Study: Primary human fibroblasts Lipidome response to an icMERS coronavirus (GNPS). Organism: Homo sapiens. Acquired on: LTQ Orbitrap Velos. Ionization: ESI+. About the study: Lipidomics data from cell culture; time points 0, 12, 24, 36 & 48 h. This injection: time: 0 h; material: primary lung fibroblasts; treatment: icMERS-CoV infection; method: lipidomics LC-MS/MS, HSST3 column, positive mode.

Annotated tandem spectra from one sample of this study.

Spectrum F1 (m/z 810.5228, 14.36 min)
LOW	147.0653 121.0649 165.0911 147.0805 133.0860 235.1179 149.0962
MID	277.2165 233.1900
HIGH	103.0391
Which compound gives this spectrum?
Likely formula C40H72O15 ([M+NH4]+, ion C40H76NO15+). Class: Benzene and substituted derivatives.
Assigned peaks: 277.2165 C18H29O2+; 233.1900 C16H25O+; 165.0911 C10H13O2+; 147.0805 C10H11O+; 147.0653 C6H11O4+; 133.0860 C6H13O3+; 121.0649 C8H9O+; 103.0391 C4H7O3+
Candidates for C40H72O15 [M+NH4]+, with the chance of each: CCCCCCCCc1ccc(OCCOCCOCCOCCOCCOCCOCCOCCOCCOCCOCCOCCOCC(=O)O)cc1 0.25; CC(C)(C)CC(C)(C)c1ccc(OCCOCCOCCOCCOCCOCCOCCOCCOCCOCCOCCOCCOCC(=O)O)cc1 (in silico) 0.13; none of these 0.62

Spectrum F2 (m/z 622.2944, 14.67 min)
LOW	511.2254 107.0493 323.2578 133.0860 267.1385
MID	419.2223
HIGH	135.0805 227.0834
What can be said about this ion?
Likely formula C36H41ClO6 ([M+NH4]+, ion C36H45ClNO6+). Class: Benzene and substituted derivatives.
Assigned peaks: 511.2254 C30H36ClO5+; 227.0834 C12H16ClO2+; 135.0805 C9H11O+; 107.0493 C7H7O+
Candidates for C36H41ClO6 [M+NH4]+, with the chance of each: CC(C)(c1ccc(O)cc1)c1ccc(OCC(O)COc2ccc(C(C)(C)c3ccc(OCC(O)CCl)cc3)cc2)cc1 (in silico) 0.23; none of these 0.77

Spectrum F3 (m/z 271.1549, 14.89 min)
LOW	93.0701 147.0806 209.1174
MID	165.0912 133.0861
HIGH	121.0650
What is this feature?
Likely formula C14H22O5 ([M+H]+, ion C14H23O5+). Class: Phenol ethers.
Assigned peaks: 165.0912 C10H13O2+; 147.0806 C10H11O+; 133.0861 C6H13O3+; 121.0650 C8H9O+; 93.0701 C7H9+
Candidates for C14H22O5 [M+H]+, with the chance of each: 2-[2-[2-(2-phenoxyethoxy)ethoxy]ethoxy]ethanol, OCCOCCOCCOCCOc1ccccc1 0.51; none of these 0.49

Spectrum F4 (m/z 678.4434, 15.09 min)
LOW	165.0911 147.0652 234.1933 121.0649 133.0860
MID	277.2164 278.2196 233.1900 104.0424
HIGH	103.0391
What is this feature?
Likely formula C34H60O12 ([M+NH4]+, ion C34H64NO12+).
Assigned peaks: 277.2164 C18H29O2+; 233.1900 C16H25O+; 165.0911 C10H13O2+; 147.0652 C6H11O4+; 133.0860 C6H13O3+; 121.0649 C8H9O+; 103.0391 C4H7O3+
Candidates for C34H60O12 [M+NH4]+, with the chance of each: CC(C)(C)CC(C)(C)c1ccc(OCCOCCOCCOCCOCCOCCOCCOCCOCCOCC(=O)O)cc1 (in silico) 0.14; CCCCCCCCc1ccc(OCCOCCOCCOCCOCCOCCOCCOCCOCCOCC(=O)O)cc1 0.14; none of these 0.72

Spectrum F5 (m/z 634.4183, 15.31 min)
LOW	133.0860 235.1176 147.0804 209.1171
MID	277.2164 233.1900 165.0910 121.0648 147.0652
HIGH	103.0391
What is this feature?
Likely formula C32H56O11 ([M+NH4]+, ion C32H60NO11+).
Assigned peaks: 277.2164 C18H29O2+; 235.1176 C10H19O6+; 233.1900 C16H25O+; 209.1171 C12H17O3+; 165.0910 C10H13O2+; 147.0804 C10H11O+; 147.0652 C6H11O4+; 133.0860 C6H13O3+; 121.0648 C8H9O+; 103.0391 C4H7O3+
Candidates for C32H56O11 [M+NH4]+, with the chance of each: CC(C)(C)CC(C)(C)c1ccc(OCCOCCOCCOCCOCCOCCOCCOCCOCC(=O)O)cc1 (in silico) 0.16; CCCCCCCCc1ccc(OCCOCCOCCOCCOCCOCCOCCOCCOCC(=O)O)cc1 0.07; CCCCCCCCc1ccccc1OCCOCCOCCOCCOCCOCCOCCOCCOCC(=O)O 0.04; none of these 0.73

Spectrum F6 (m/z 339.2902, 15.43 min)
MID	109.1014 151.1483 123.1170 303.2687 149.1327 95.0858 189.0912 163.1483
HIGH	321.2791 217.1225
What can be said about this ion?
The ion is C21H39O3+.
Assigned peaks: 321.2791 C21H37O2+ loss of H2O; 303.2687 C21H35O+ loss of 2 H2O; 163.1483 C12H19+; 151.1483 C11H19+; 149.1327 C11H17+; 123.1170 C9H15+; 109.1014 C8H13+; 95.0858 C7H11+

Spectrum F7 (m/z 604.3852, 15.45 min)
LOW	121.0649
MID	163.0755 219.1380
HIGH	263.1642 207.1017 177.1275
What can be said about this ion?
[M+NH4]+ of C34H50O8: Cc1cc(CCC(=O)OCCOCCOCCOC(=O)CCc2cc(C)c(O)c(C(C)(C)C)c2)cc(C(C)(C)C)c1O, or an isomer much like it. Class: Benzene and substituted derivatives.
Assigned peaks: 263.1642 C16H23O3+; 219.1380 C14H19O2+; 207.1017 C12H15O3+; 177.1275 C12H17O+; 163.0755 C10H11O2+; 121.0649 C8H9O+
Candidates for C34H50O8 [M+NH4]+, with the chance of each: Cc1cc(CCC(=O)OCCOCCOCCOC(=O)CCc2cc(C)c(O)c(C(C)(C)C)c2)cc(C(C)(C)C)c1O 0.47; none of these 0.53

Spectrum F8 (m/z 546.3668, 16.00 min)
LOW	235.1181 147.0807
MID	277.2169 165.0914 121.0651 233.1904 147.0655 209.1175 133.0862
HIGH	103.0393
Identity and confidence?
Likely formula C28H48O9 ([M+NH4]+, ion C28H52NO9+). Class: Benzene and substituted derivatives.
Assigned peaks: 277.2169 C18H29O2+; 235.1181 C10H19O6+; 233.1904 C16H25O+; 209.1175 C12H17O3+; 165.0914 C10H13O2+; 147.0807 C10H11O+; 147.0655 C6H11O4+; 133.0862 C6H13O3+; 121.0651 C8H9O+; 103.0393 C4H7O3+
Candidates for C28H48O9 [M+NH4]+, with the chance of each: CC(C)(C)CC(C)(C)c1ccc(OCCOCCOCCOCCOCCOCCOCC(=O)O)cc1 (in silico) 0.21; none of these 0.79

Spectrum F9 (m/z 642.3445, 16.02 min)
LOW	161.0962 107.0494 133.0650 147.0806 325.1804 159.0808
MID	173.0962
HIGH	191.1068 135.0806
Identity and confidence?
Likely formula C39H44O7 ([M+NH4]+, ion C39H48NO7+). Class: Benzene and substituted derivatives.
Assigned peaks: 325.1804 C21H25O3+; 191.1068 C12H15O2+; 173.0962 C12H13O+; 161.0962 C11H13O+; 147.0806 C10H11O+; 135.0806 C9H11O+; 133.0650 C9H9O+; 107.0494 C7H7O+
Candidates for C39H44O7 [M+NH4]+, with the chance of each: CC(C)(c1ccc(OCC(O)COc2ccc(C(C)(C)c3ccc(OCC4CO4)cc3)cc2)cc1)c1ccc(OCC2CO2)cc1 0.58; none of these 0.42

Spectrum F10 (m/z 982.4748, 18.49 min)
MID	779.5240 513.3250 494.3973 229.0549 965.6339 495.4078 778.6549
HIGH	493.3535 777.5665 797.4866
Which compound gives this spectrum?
Unassigned.

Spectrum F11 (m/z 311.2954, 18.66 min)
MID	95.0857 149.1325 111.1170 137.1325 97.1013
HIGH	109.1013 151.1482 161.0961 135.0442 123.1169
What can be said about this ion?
Likely formula C20H38O2 ([M+H]+, ion C20H39O2+).
Assigned peaks: 151.1482 C11H19+; 149.1325 C11H17+; 137.1325 C10H17+; 123.1169 C9H15+; 111.1170 C8H15+; 109.1013 C8H13+; 97.1013 C7H13+; 95.0857 C7H11+

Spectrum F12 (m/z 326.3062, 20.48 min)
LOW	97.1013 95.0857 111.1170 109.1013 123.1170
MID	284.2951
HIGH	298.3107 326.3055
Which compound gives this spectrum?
The ion is C20H40NO2+.
Assigned peaks: 326.3055 precursor; 298.3107 C19H40NO+ loss of CO; 284.2951 C18H38NO+ loss of C2H2O

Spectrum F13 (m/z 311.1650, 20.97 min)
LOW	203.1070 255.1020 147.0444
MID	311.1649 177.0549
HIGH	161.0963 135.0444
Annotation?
[M+H]+ of Avobenzone (C20H22O3); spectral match. COc1ccc(C(=O)CC(=O)c2ccc(C(C)(C)C)cc2)cc1. Compound class: Phenylpropanoids and polyketides > Linear 1,3-diarylpropanoids.
Assigned peaks: 311.1649 precursor; 255.1020 C16H15O3+ loss of C4H8; 203.1070 C13H15O2+; 177.0549 C10H9O3+; 161.0963 C11H13O+; 147.0444 C9H7O2+; 135.0444 C8H7O2+ methylenedioxybenzyl or methoxybenzoyl

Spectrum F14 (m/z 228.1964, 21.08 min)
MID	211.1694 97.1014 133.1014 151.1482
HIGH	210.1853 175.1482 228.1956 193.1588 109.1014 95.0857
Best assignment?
The ion is C13H26NO2+. Class: Fatty Acyls.
Assigned peaks: 228.1956 precursor; 211.1694 C13H23O2+ loss of NH3; 210.1853 C13H24NO+ loss of H2O; 193.1588 C13H21O+ loss of H2O + NH3; 175.1482 C13H19+ loss of 2 H2O + NH3; 151.1482 C11H19+ loss of C2H7NO2; 133.1014 C10H13+ loss of C3H13NO2; 109.1014 C8H13+; 97.1014 C7H13+; 95.0857 C7H11+

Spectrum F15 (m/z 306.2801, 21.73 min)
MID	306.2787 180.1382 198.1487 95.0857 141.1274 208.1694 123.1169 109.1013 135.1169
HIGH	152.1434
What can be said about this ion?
The ion is C20H36NO+.
Assigned peaks: 306.2787 precursor; 208.1694 C13H22NO+ loss of C7H14; 180.1382 C11H18NO+; 152.1434 C10H18N+; 141.1274 C9H17O+; 135.1169 C10H15+; 123.1169 C9H15+; 109.1013 C8H13+; 95.0857 C7H11+

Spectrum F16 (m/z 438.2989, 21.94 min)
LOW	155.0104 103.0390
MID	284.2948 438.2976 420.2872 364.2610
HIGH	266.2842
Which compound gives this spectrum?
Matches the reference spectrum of LPE O-16:1: C21H44NO6P, ion [M+H]+. Compound class: ether lysophosphatidylethanolamine.
Assigned peaks: 438.2976 precursor; 420.2872 C21H43NO5P+ loss of H2O; 364.2610 C18H39NO4P+ loss of C3H6O2; 284.2948 C18H38NO+; 266.2842 C18H36N+; 155.0104 C3H8O5P+

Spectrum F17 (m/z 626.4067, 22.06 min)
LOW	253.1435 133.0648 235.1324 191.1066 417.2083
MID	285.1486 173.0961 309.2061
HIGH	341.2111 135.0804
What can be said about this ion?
Likely formula C37H52O7 ([M+NH4]+, ion C37H56NO7+). Class: Benzene and substituted derivatives.
Assigned peaks: 341.2111 C22H29O3+; 309.2061 C18H29O4+; 285.1486 C18H21O3+; 253.1435 C14H21O4+; 235.1324 C14H19O3+; 173.0961 C12H13O+; 135.0804 C9H11O+; 133.0648 C9H9O+

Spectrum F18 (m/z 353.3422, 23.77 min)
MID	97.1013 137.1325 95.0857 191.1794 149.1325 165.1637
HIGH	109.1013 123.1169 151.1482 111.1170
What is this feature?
Likely formula C23H44O2 ([M+H]+, ion C23H45O2+).
Assigned peaks: 191.1794 C14H23+; 165.1637 C12H21+; 151.1482 C11H19+; 149.1325 C11H17+; 137.1325 C10H17+; 123.1169 C9H15+; 111.1170 C8H15+; 109.1013 C8H13+; 97.1013 C7H13+; 95.0857 C7H11+

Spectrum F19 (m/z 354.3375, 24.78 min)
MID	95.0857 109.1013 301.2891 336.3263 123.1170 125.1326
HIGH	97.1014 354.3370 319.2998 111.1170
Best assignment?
Likely formula C22H43NO2 ([M+H]+, ion C22H44NO2+).
Assigned peaks: 354.3370 precursor; 336.3263 C22H42NO+ loss of H2O; 319.2998 C22H39O+ loss of H2O + NH3; 301.2891 C22H37+ loss of 2 H2O + NH3; 125.1326 C9H17+; 123.1170 C9H15+; 111.1170 C8H15+; 109.1013 C8H13+; 97.1014 C7H13+; 95.0857 C7H11+

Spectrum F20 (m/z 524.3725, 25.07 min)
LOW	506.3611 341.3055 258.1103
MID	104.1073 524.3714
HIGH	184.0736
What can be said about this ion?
Lipid: LPC 18:0 (C26H54NO7P, [M+H]+).
Assigned peaks: 524.3714 precursor; 506.3611 C26H53NO6P+ loss of H2O; 184.0736 C5H15NO4P+; 104.1073 C5H14NO+

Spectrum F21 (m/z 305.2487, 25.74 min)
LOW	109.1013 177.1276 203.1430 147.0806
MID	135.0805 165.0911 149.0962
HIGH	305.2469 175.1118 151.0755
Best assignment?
The ion is C20H33O2+.
Assigned peaks: 305.2469 precursor; 203.1430 C14H19O+; 177.1276 C12H17O+; 175.1118 C12H15O+; 165.0911 C10H13O2+; 151.0755 C9H11O2+; 149.0962 C10H13O+; 147.0806 C10H11O+; 135.0805 C9H11O+; 109.1013 C8H13+

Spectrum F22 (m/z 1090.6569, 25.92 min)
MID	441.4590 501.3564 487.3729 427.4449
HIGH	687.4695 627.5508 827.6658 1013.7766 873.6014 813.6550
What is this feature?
Unassigned.

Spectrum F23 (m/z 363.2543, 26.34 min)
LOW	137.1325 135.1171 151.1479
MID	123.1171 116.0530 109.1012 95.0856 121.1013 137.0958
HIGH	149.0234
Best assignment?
Likely formula C22H34O4 ([M+H]+, ion C22H35O4+). Class: Benzene and substituted derivatives.
Assigned peaks: 151.1479 C11H19+; 149.0234 C8H5O3+; 137.1325 C10H17+; 137.0958 C9H13O+; 135.1171 C10H15+; 123.1171 C9H15+; 121.1013 C9H13+; 109.1012 C8H13+; 95.0856 C7H11+

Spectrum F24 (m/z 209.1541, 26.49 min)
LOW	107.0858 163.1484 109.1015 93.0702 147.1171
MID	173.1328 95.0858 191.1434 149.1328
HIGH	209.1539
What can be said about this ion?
The ion is C13H21O2+.
Assigned peaks: 209.1539 precursor; 191.1434 C13H19O+ loss of H2O; 173.1328 C13H17+ loss of 2 H2O; 163.1484 C12H19+ loss of CH2O2; 149.1328 C11H17+ loss of C2H4O2; 147.1171 C11H15+ loss of C2H6O2; 109.1015 C8H13+; 107.0858 C8H11+; 95.0858 C7H11+; 93.0702 C7H9+

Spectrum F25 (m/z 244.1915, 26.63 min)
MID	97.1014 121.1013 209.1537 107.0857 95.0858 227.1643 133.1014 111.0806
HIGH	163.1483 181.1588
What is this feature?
The ion is C13H26NO3+.
Assigned peaks: 227.1643 C13H23O3+ loss of NH3; 209.1537 C13H21O2+ loss of H2O + NH3; 181.1588 C12H21O+ loss of CH5NO2; 163.1483 C12H19+ loss of CH7NO3; 133.1014 C10H13+; 121.1013 C9H13+; 111.0806 C7H11O+; 107.0857 C8H11+; 97.1014 C7H13+; 95.0858 C7H11+

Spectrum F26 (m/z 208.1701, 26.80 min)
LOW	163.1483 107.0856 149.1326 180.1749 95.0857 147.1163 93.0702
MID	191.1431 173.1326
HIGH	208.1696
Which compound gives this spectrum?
The ion is C13H22NO+.
Assigned peaks: 208.1696 precursor; 191.1431 C13H19O+ loss of NH3; 180.1749 C12H22N+ loss of CO; 173.1326 C13H17+ loss of H2O + NH3; 163.1483 C12H19+ loss of CH3NO; 149.1326 C11H17+ loss of C2H5NO; 147.1163 C11H15+ loss of C2H7NO; 107.0856 C8H11+; 95.0857 C7H11+; 93.0702 C7H9+

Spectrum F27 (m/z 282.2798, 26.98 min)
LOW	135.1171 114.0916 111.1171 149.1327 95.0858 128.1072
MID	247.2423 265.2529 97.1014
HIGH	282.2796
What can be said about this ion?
C18H35NO, seen as [M+H]+: FA 18:1 amide. The chain is known only by its carbons and double bonds. Belongs to fatty acid amide.
Assigned peaks: 282.2796 precursor; 265.2529 C18H33O+ loss of NH3; 247.2423 C18H31+ loss of H2O + NH3; 149.1327 C11H17+; 135.1171 C10H15+; 128.1072 C7H14NO+; 114.0916 C6H12NO+; 111.1171 C8H15+; 97.1014 C7H13+; 95.0858 C7H11+

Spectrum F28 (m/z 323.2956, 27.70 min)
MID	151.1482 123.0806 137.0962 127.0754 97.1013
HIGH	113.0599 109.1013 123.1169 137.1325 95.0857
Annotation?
Likely formula C21H38O2 ([M+H]+, ion C21H39O2+).
Assigned peaks: 151.1482 C11H19+; 137.1325 C10H17+; 137.0962 C9H13O+; 127.0754 C7H11O2+; 123.1169 C9H15+; 123.0806 C8H11O+; 113.0599 C6H9O2+; 109.1013 C8H13+; 97.1013 C7H13+; 95.0857 C7H11+

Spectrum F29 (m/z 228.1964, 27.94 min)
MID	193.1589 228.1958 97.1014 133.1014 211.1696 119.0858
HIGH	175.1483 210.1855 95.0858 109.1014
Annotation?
The ion is C13H26NO2+. Class: Fatty Acyls.
Assigned peaks: 228.1958 precursor; 211.1696 C13H23O2+ loss of NH3; 210.1855 C13H24NO+ loss of H2O; 193.1589 C13H21O+ loss of H2O + NH3; 175.1483 C13H19+ loss of 2 H2O + NH3; 133.1014 C10H13+ loss of C3H13NO2; 119.0858 C9H11+; 109.1014 C8H13+; 97.1014 C7H13+; 95.0858 C7H11+

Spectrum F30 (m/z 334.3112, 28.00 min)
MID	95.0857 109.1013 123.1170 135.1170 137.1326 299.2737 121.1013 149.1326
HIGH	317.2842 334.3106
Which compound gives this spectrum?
The ion is C22H40NO+.
Assigned peaks: 334.3106 precursor; 317.2842 C22H37O+ loss of NH3; 299.2737 C22H35+ loss of H2O + NH3; 149.1326 C11H17+; 137.1326 C10H17+; 135.1170 C10H15+; 123.1170 C9H15+; 121.1013 C9H13+; 109.1013 C8H13+; 95.0857 C7H11+
